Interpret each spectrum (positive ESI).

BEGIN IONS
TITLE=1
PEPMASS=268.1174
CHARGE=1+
222.1125 100 C12H16NO3+ (CH2O2 lost)
120.0808 83 C8H10N+ (C5H8O5 lost)
136.0618 50
166.0863 44 C9H12NO2+ (C4H6O3 lost)
162.0914 38 C10H12NO+ (C3H6O4 lost)
268.1189 38 precursor
121.0648 30 C8H9O+ (C5H9NO4 lost)
132.0807 25 C9H10N+ (C4H8O5 lost)
144.0808 23 C10H10N+ (C3H8O5 lost)
208.0966 19 C11H14NO3+ (C2H4O2 lost)
91.0542 18 C7H7+ (C6H11NO5 lost)
105.0699 16 C8H9+ (C5H9NO5 lost)
134.0965 12 C9H12N+ (C4H6O5 lost)
204.1022 11 C12H14NO2+ (CH2O2 + H2O lost)
103.0542 11 C8H7+ (C5H11NO5 lost)
168.0808 10 C12H10N+ (CH8O5 lost)
85.0285 10 C4H5O2+ (C9H13NO3 lost)
186.0915 9 C12H12NO+ (CH6O4 lost)
END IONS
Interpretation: Ion C13H18NO5+, likely [M+H]+ of C13H17NO5; structure open. (p = 0.94). Observed at 4.8 min.

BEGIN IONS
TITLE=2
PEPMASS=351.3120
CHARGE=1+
351.3120 100 precursor
112.1120 99 C7H14N+
129.1385 51 C7H17N2+
84.0809 42 C5H10N+
206.1540 28 C13H20NO+ (C7H19N3 lost)
277.2269 22 C17H29N2O+ (C3H10N2 lost)
70.0654 18 C4H8N+
72.0810 15 C4H10N+
120.0807 14 C8H10N+
86.0965 9 C5H12N+
102.0914 8 C5H12NO+
319.1288 8
84.0445 7 C4H6NO+
136.0760 6 C8H10NO+
79.0544 6 C6H7+
93.0698 6 C7H9+
202.1070 6
121.0647 6 C8H9O+
END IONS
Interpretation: Ion C20H39N4O+, likely [M+H]+ of C20H38N4O; structure open. (p = 0.71). Observed at 7.6 min.

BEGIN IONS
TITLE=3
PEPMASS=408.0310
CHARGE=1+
146.0357 100
214.0625 55
145.0346 52
196.0517 38
186.0677 36
258.0523 35
240.0421 32
164.0465 25
302.0412 25
212.0468 23
117.0396 19
120.0196 18
190.0254 18
119.0190 17
230.0577 17 C9H5FN7+ (C5H3FO4S lost)
390.0226 17 C14H6F2N7O3S+ (H2O lost)
118.0405 16
136.0513 16
END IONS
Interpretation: Ion C14H8F2N7O4S+; neutral C14H7F2N7O4S, RDBE 14; structure open. Observed at 5.7 min.

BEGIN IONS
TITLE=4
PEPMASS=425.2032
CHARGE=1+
74.0603 100 C3H8NO+
120.0807 59 C8H10N+
159.0765 49 C6H11N2O3+
166.0862 48 C9H12NO2+
249.1232 47 C13H17N2O3+ (C6H12N2O4 lost)
131.0815 27 C5H11N2O2+
267.1335 26 C13H19N2O4+ (C6H10N2O3 lost)
260.1226 22
306.1443 20 C15H20N3O4+ (C4H9NO3 lost)
407.1924 20 C19H27N4O6+ (H2O lost)
113.0709 17 C5H9N2O+
214.1184 15 C9H16N3O3+
70.0654 12 C4H8N+
84.0445 12 C4H6NO+
84.0809 10 C5H10N+
203.1178 7 C12H15N2O+
192.1018 7 C11H14NO2+
86.0601 6 C4H8NO+
END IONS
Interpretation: Ion C19H29N4O7+, likely [M+H]+ of C19H28N4O7; structure open. (p = 1.00). Observed at 7.6 min.
Ranked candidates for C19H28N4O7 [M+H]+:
  CC(O)C(N)C(=O)NCC(=O)NC(C(=O)NC(Cc1ccccc1)C(=O)O)C(C)O (in silico), p=11%
  CC(O)C(NC(=O)CN)C(=O)NC(C(=O)NC(Cc1ccccc1)C(=O)O)C(C)O (in silico), p=4%
  not listed, p=85%

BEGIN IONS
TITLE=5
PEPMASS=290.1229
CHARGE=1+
290.1231 100 precursor
228.0867 61 C10H14NO5+ (C2H6O2 lost)
214.0712 51 C9H12NO5+ (C3H8O2 lost)
272.1126 43 C12H18NO6+ (H2O lost)
168.0655 27 C8H10NO3+ (C4H10O4 lost)
254.1022 25 C12H16NO5+ (2 H2O lost)
260.1128 21 C11H18NO6+ (CH2O lost)
70.0655 17 C4H8N+
142.0865 12 C7H12NO2+ (C5H8O5 lost)
72.0447 11 C3H6NO+
186.0761 10 C8H12NO4+ (C4H8O3 lost)
156.0657 9 C7H10NO3+ (C5H10O4 lost)
242.1023 7 C11H16NO5+ (CH4O2 lost)
160.0606 7 C6H10NO4+ (C6H10O3 lost)
154.0503 7 C7H8NO3+ (C5H12O4 lost)
170.0812 7 C8H12NO3+ (C4H8O4 lost)
114.0549 6 C5H8NO2+ (C7H12O5 lost)
196.0607 6 C9H10NO4+ (C3H10O3 lost)
END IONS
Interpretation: Ion C12H20NO7+, likely [M+H]+ of C12H19NO7; structure open. (p = 0.83). Observed at 6.4 min.
Ranked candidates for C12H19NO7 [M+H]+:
  COC1=C(NC(C(=O)O)C(C)O)CC(O)(CO)CC1=O (in silico), p=10%
  not listed, p=90%

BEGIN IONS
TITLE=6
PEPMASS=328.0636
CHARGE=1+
328.0637 100 precursor
310.0527 43 C11H13NNaO8+ (H2O lost)
284.0736 35 C10H15NNaO7+ (CO2 lost)
110.0576 20 C4H9NNaO+
194.0423 17 C7H9NNaO4+ (C4H6O5 lost)
224.0530 11 C8H11NNaO5+ (C3H4O4 lost)
197.0061 10 C6H6NaO6+ (C5H9NO3 lost)
266.0628 6 C10H13NNaO6+ (CH2O3 lost)
292.0420 5
310.1284 4
169.0110 4 C5H6NaO5+ (C6H9NO4 lost)
193.0344 3 C6H9O7+ (C5H6NNaO2 lost)
254.1215 3
166.0482 3 C6H9NNaO3+ (C5H6O6 lost)
120.0808 2 C8H10N+
292.1174 1
84.0809 1
283.0912 1
END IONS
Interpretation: Ion C11H15NNaO9+, likely [M+Na]+ of C11H15NO9; structure open. (p = 0.98). Observed at 6.1 min.

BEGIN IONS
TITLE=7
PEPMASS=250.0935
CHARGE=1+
136.0618 100 C5H6N5+ (C5H6O3 lost)
250.0932 24 precursor
177.0771 15 C8H9N4O+ (C2H3NO2 lost)
206.1036 14 C9H12N5O+ (CO2 lost)
END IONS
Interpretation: Ion C10H12N5O3+, likely [M+H]+ of C10H11N5O3; structure open. (p = 0.82). Observed at 7.6 min.
Ranked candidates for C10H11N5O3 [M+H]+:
  Nc1ncnc2c1ncn2C1OC(CO)C=C1O, p=10%
  Nc1ncnc2c1ncn2C1C=C(O)C(CO)O1 (in silico), p=6%
  Nc1ncnc2c1ncn2C1OC(CO)C2OC21, p=3%
  not listed, p=81%

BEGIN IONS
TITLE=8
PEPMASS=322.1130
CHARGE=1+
171.0652 100 C8H11O4+ (C4H9NO5 lost)
71.0130 68 C3H3O2+
176.0377 61
83.0493 61 C5H7O+
85.0285 50 C4H5O2+
157.0495 36 C7H9O4+ (C5H11NO5 lost)
130.0499 30
90.0373 30
111.0440 28 C6H7O2+
84.0446 23
117.0181 22 C4H5O4+
189.0756 18 C8H13O5+ (C4H7NO4 lost)
97.0647 16 C6H9O+
143.0704 13 C7H11O3+ (C5H9NO6 lost)
113.0233 12 C5H5O3+
95.0490 11 C6H7O+
193.0640 11
141.0182 9 C6H5O4+ (C6H15NO5 lost)
END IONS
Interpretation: The ion is C12H20NO9+. (p = 0.97). Observed at 3.0 min.

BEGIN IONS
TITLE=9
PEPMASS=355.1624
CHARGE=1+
70.0654 100 C4H8N+
147.0764 72 C5H11N2O3+
130.0499 63 C5H8NO3+
84.0445 51 C4H6NO+
181.0971 51 C9H13N2O2+ (C6H10N2O4 lost)
209.0921 28 C10H13N2O3+ (C5H10N2O3 lost)
84.0809 19 C5H10N+
163.0391 18 C9H7O3+ (C6H16N4O3 lost)
164.0707 10 C9H10NO2+ (C6H13N3O4 lost)
101.0710 10 C4H9N2O+
102.0551 9 C4H8NO2+
182.0815 8 C9H12NO3+ (C6H11N3O3 lost)
281.1130 8 C13H17N2O5+ (C2H6N2O lost)
72.0811 7 C4H10N+
86.0965 6 C5H12N+
136.0758 6 C8H10NO+
129.1020 5 C6H13N2O+
110.0712 4 C5H8N3+
END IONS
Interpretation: Ion C15H23N4O6+, likely [M+H]+ of C15H22N4O6; structure open. (p = 0.92). Observed at 7.4 min.
Ranked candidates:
  Glu-Pro-Gln, NC(=O)CCC(NC(=O)C1CCCN1C(=O)C(N)CCC(=O)O)C(=O)O as [M+H-H2O]+, p=19%
  NC(=O)CCC(NC(=O)C1CCCN1C(=O)C1CCC(=O)N1)C(=O)O as [M+H]+ (in silico), p=15%
  not listed, p=66%

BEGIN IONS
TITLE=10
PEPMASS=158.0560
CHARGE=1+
158.0561 100 precursor
70.0403 88
112.0506 18 C4H6N3O+ (CH2O2 lost)
125.0025 15
97.0077 9
112.0393 8
112.0756 8
146.9613 7
70.0654 6 C4H8N+ (CN2O3 lost)
84.0445 5 C4H6NO+ (CH2N2O2 lost)
128.9508 5
106.9919 4
140.0342 3
125.9610 3
140.0706 3
72.9374 3
116.0707 3
90.9477 3
END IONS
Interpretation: Ion C5H8N3O3+, likely [M+H]+ of C5H7N3O3; structure open. (p = 0.94). Observed at 3.4 min.
Ranked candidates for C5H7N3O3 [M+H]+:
  2-hydroxy-3-(1,2,4-triazol-1-yl)propanoic acid, O=C(O)C(O)Cn1cncn1, p=21%
  not listed, p=79%

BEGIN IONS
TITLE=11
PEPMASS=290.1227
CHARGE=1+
214.0710 100 C9H12NO5+ (C3H8O2 lost)
290.1226 93 precursor
168.0656 61 C8H10NO3+ (C4H10O4 lost)
260.1125 52 C11H18NO6+ (CH2O lost)
272.1124 42 C12H18NO6+ (H2O lost)
142.0863 31 C7H12NO2+ (C5H8O5 lost)
70.0653 21 C4H8N+
228.0866 18 C10H14NO5+ (C2H6O2 lost)
254.1024 16 C12H16NO5+ (2 H2O lost)
170.0811 12 C8H12NO3+ (C4H8O4 lost)
124.0756 11 C7H10NO+ (C5H10O6 lost)
86.0964 11 C5H12N+
186.0768 11 C8H12NO4+ (C4H8O3 lost)
242.1026 10 C11H16NO5+ (CH4O2 lost)
114.0550 10 C5H8NO2+ (C7H12O5 lost)
196.0606 10 C9H10NO4+ (C3H10O3 lost)
152.0710 9 C8H10NO2+ (C4H10O5 lost)
131.0813 9
END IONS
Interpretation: Ion C12H20NO7+, likely [M+H]+ of C12H19NO7; structure open. (p = 0.78). Observed at 4.5 min.

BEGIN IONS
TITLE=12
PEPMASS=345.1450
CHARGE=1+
282.1122 100 C17H16NO3+ (CH5NO2 lost)
328.1177 84 C18H18NO5+ (NH3 lost)
299.1384 70 C17H19N2O3+ (CH2O2 lost)
236.1069 50 C16H14NO+ (C2H7NO4 lost)
240.1022 48 C15H14NO2+ (C3H7NO3 lost)
265.0854 46 C17H13O3+ (CH8N2O2 lost)
219.0804 43 C16H11O+ (C2H10N2O4 lost)
300.1222 43 C17H18NO4+ (CH3NO lost)
253.1335 42 C16H17N2O+ (C2H4O4 lost)
238.1227 42 C16H16NO+ (C2H5NO4 lost)
345.1478 38 precursor
254.1171 38 C16H16NO2+ (C2H5NO3 lost)
195.0802 25 C14H11O+ (C4H10N2O4 lost)
221.0964 24 C16H13O+ (C2H8N2O4 lost)
167.0854 21 C13H11+ (C5H10N2O5 lost)
191.0857 21 C15H11+ (C3H10N2O5 lost)
70.0654 20 C4H8N+
223.0756 19 C15H11O2+ (C3H10N2O3 lost)
END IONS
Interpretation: Ion C18H21N2O5+, likely [M+H]+ of C18H20N2O5; structure open. Class: Carboxylic acids and derivatives. (p = 0.99). Observed at 7.2 min.
Ranked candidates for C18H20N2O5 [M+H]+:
  NC(Cc1cccc(-c2cc(CC(N)C(=O)O)ccc2O)c1)C(=O)O (in silico), p=9%
  NC(Cc1ccccc1-c1cc(O)ccc1CC(N)C(=O)O)C(=O)O, p=4%
  NC(Cc1ccc(-c2cc(CC(N)C(=O)O)ccc2O)cc1)C(=O)O (in silico), p=3%
  not listed, p=84%

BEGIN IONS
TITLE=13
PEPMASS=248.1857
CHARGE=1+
230.1752 100 C12H24NO3+ (H2O lost)
248.1856 92 precursor
95.0855 31 C7H11+ (C5H15NO4 lost)
212.1646 30 C12H22NO2+ (2 H2O lost)
168.1748 30 C11H22N+ (CH4O4 lost)
170.1540 23 C10H20NO+ (C2H6O3 lost)
81.0700 23 C6H9+ (C6H17NO4 lost)
194.1540 20 C12H20NO+ (3 H2O lost)
93.0699 19 C7H9+ (C5H17NO4 lost)
135.1168 19 C10H15+ (C2H11NO4 lost)
79.0544 12 C6H7+ (C6H19NO4 lost)
107.0491 10 C7H7O+ (C5H19NO3 lost)
109.1012 10 C8H13+ (C4H13NO4 lost)
107.0855 8 C8H11+ (C4H15NO4 lost)
186.1854 8 C11H24NO+ (CH2O3 lost)
159.1169 6 C12H15+ (H11NO4 lost)
83.0856 5 C6H11+ (C6H15NO4 lost)
202.1438 5 C10H20NO3+ (C2H6O lost)
END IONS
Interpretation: Ion C12H26NO4+, likely [M+H]+ of C12H25NO4; structure open. (p = 0.99). Observed at 7.4 min.

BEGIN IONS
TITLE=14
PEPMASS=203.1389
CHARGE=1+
186.1124 100 C9H16NO3+ (NH3 lost)
74.0967 85 C4H12N+ (C5H7NO3 lost)
84.0445 76 C4H6NO+ (C5H13NO2 lost)
72.0810 46
130.0499 42 C5H8NO3+ (C4H11N lost)
157.1334 25 C8H17N2O+ (CH2O2 lost)
203.1387 20 precursor
112.1120 12 C7H14N+ (C2H5NO3 lost)
129.1385 10
100.0393 8
88.0392 6
148.9770 5
102.0551 5
140.0339 5
86.0966 5
85.0286 4 C4H5O2+ (C5H14N2O lost)
174.9851 4
84.0809 3 C5H10N+ (C4H9NO3 lost)
END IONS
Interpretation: Level 3: related to the [M+H]+ ion of Theanine, CCNC(=O)CCC(N)C(=O)O, with +C2H4 (+28.0313 Da). Likely C9H18N2O3, observed as [M+H]+. The link is tentative. Observed at 4.8 min.

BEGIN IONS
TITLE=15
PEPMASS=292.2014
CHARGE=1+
204.1020 100 C12H14NO2+ (C4H12N2 lost)
147.0440 98 C9H7O2+ (C7H19N3 lost)
72.0810 53 C4H10N+
275.1750 39 C16H23N2O2+ (NH3 lost)
292.2014 26 precursor
119.0491 9 C8H7O+ (C8H19N3O lost)
221.1285 8 C12H17N2O2+ (C4H9N lost)
151.9766 6
112.1119 5 C7H14N+ (C9H12N2O2 lost)
129.1387 3
146.1650 3
132.9582 3
100.0756 3
163.9761 3
90.9476 2
91.0542 2
END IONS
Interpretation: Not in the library, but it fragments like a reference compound (NCCCCNCCCNC(=O)C=Cc1ccccc1) offset by +15.9949 = +O. Likely C16H25N3O2, observed as [M+H]+. Suggests an extra oxygen (hydroxylated or oxidized form). Treat the relationship as a lead only. Observed at 3.2 min.

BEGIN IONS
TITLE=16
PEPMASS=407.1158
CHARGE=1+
407.1157 100 precursor
363.1263 59 C13H24NaO10+ (CO2 lost)
321.1153 18 C11H22NaO9+ (C3H2O3 lost)
159.0628 3 C5H12NaO4+
345.1143 2 C13H22NaO9+ (CH2O3 lost)
END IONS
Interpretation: Ion C14H24NaO12+, likely [M+Na]+ of C14H24O12; structure open. (p = 0.99). Observed at 3.5 min.

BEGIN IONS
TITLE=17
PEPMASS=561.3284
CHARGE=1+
222.1126 100 C12H16NO3+
252.1229 74 C13H18NO4+
561.3282 69 precursor
293.1854 63 C16H25N2O3+
323.1962 54 C17H27N2O4+
153.0546 45 C8H9O3+
100.0756 33 C5H10NO+
123.0439 25 C7H7O2+
165.0547 21 C9H9O3+
112.1120 9 C7H14N+
84.0808 7 C5H10N+
70.0654 7 C4H8N+
86.0966 4
72.0811 3
195.0650 3
543.3213 3
129.1024 3
223.1153 2
END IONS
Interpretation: Ion C29H45N4O7+, likely [M+H]+ of C29H44N4O7; structure open. (p = 0.98). Observed at 7.5 min.
Ranked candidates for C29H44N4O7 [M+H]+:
  COc1c(O)ccc(CCC(=O)NCCCNCCCCNCCCNC(=O)CCc2ccc(O)c(O)c2)c1O (in silico), p=8%
  COc1cc(CCC(=O)NCCCNCCCCNCCCNC(=O)CCc2ccc(O)c(O)c2)cc(O)c1O (in silico), p=5%
  COc1cc(CCC(=O)NCCCNCCCCNCCCNC(=O)CCc2ccc(O)c(O)c2)c(O)cc1O (in silico), p=4%
  not listed, p=83%

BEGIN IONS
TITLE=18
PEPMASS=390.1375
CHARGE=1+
228.0845 100 C8H15NNaO5+ (C6H10O5 lost)
390.1375 97 precursor
210.0739 21 C8H13NNaO4+ (C6H12O6 lost)
182.0783 3
129.1025 3
86.0966 2
70.0655 2
84.0810 2
END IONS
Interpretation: Ion C14H25NNaO10+, likely [M+Na]+ of C14H25NO10; structure open. (p = 0.97). Observed at 2.9 min.

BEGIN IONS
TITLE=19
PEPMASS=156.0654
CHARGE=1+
82.0653 100 C5H8N+ (C2H2O3 lost)
128.0706 91 C6H10NO2+ (CO lost)
84.0809 71 C5H10N+ (C2O3 lost)
156.0655 35 precursor
85.0649 22 C5H9O+ (C2HNO2 lost)
96.0444 15 C5H6NO+ (C2H4O2 lost)
114.0548 12 C5H8NO2+ (C2H2O lost)
84.0445 10 C4H6NO+ (C3H4O2 lost)
110.0600 9 C6H8NO+ (CH2O2 lost)
138.0548 8 C7H8NO2+ (H2O lost)
101.0599 7 C5H9O2+ (C2HNO lost)
133.1173 6
112.1122 6
70.0655 5 C4H8N+ (C3H2O3 lost)
147.1330 5
110.0712 4
110.0963 4
86.0602 4
END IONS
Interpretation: The ion is C7H10NO3+. (p = 1.00). Observed at 4.6 min.

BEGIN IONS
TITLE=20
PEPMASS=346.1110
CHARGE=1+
184.0581 100 C6H11NNaO4+ (C6H10O5 lost)
346.1111 90 precursor
138.0526 15 C5H9NNaO2+
72.0810 14 C4H10N+
328.0710 13
315.0676 8 C11H16NaO9+ (CH5N lost)
230.0715 8
171.1493 7
166.0477 7 C6H9NNaO3+ (C6H12O6 lost)
229.0682 4
153.0161 4
199.1442 4
185.0424 3
138.9999 2
148.0602 2
END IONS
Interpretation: Ion C12H21NNaO9+, likely [M+Na]+ of C12H21NO9; structure open. (p = 0.92). Observed at 3.0 min.

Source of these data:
Sample origin: Solanum lycopersicum
MS platform: Q Exactive
Run details: extract: methanol-water (1:1); material: Leaves; method: Scherzo column, positive ESI, Q Exactive
Project: Tomato Endophyte Positive Mode
Keywords: Tomato, Endophyte
